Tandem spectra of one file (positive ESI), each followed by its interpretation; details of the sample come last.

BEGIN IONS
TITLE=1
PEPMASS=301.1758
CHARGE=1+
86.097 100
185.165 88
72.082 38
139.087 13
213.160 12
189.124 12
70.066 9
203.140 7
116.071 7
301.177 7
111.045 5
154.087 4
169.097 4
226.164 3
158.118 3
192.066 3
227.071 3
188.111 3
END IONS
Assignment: Composition C14H25N2O5+; not identified further. Observed at 369 s.
Annotated peaks: 70.066 C4H8N+; 72.082 C4H10N+; 86.097 C5H12N+; 111.045 C6H7O2+ (loss of C8H18N2O3); 116.071 C5H10NO2+ (loss of C9H15NO3); 139.087 C7H11N2O+ (loss of C7H14O4); 154.087 C8H12NO2+ (loss of C6H13NO3); 185.165 C10H21N2O+ (loss of C4H4O4); 189.124 C8H17N2O3+ (loss of C6H8O2); 203.140 C9H19N2O3+ (loss of C5H6O2); 213.160 C11H21N2O2+ (loss of C3H4O3); 301.177 precursor

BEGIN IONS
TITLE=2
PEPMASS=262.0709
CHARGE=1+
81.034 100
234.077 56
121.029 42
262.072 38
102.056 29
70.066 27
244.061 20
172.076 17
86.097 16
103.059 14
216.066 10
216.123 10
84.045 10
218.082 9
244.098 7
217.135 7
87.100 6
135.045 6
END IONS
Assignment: Composition C13H12NO5+; not identified further. Observed at 369 s.
Annotated peaks: 81.034 C5H5O+ (loss of C8H7NO4); 84.045 C4H6NO+ (loss of C9H6O4); 121.029 C7H5O2+ (loss of C6H7NO3); 135.045 C8H7O2+ (loss of C5H5NO3); 172.076 C11H10NO+ (loss of C2H2O4); 216.066 C12H10NO3+ (loss of CH2O2); 218.082 C12H12NO3+ (loss of CO2); 234.077 C12H12NO4+ (loss of CO); 244.061 C13H10NO4+ (loss of H2O); 262.072 precursor

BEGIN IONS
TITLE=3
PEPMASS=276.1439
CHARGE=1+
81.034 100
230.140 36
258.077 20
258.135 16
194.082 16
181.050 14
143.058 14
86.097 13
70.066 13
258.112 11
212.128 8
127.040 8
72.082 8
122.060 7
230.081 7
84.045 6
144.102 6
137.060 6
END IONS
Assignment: Composition C12H22NO6+; not identified further. Observed at 370 s.
Annotated peaks: 70.066 C4H8N+; 72.082 C4H10N+; 81.034 C5H5O+ (loss of C7H17NO5); 84.045 C4H6NO+ (loss of C8H16O5); 86.097 C5H12N+ (loss of C7H10O6); 122.060 C7H8NO+ (loss of C5H14O5); 127.040 C6H7O3+ (loss of C6H15NO3); 137.060 C8H9O2+ (loss of C4H13NO4); 144.102 C7H14NO2+ (loss of C5H8O4); 181.050 C9H9O4+ (loss of C3H13NO2); 194.082 C10H12NO3+ (loss of C2H10O3); 212.128 C11H18NO3+ (loss of CH2O2 + H2O); 230.140 C11H20NO4+ (loss of CH2O2); 258.135 C12H20NO5+ (loss of H2O)

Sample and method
Source given for the study: cereal vinegar sediment (food)
Instrument: Q Exactive HF-X
Method: positive mode, HSS T3, Q Exactive HF-X
Material: cereal vinegar sediment
Extract: 80% methanol
Data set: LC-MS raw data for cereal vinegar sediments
Keywords: cereal vinegar sediment, LC-MS
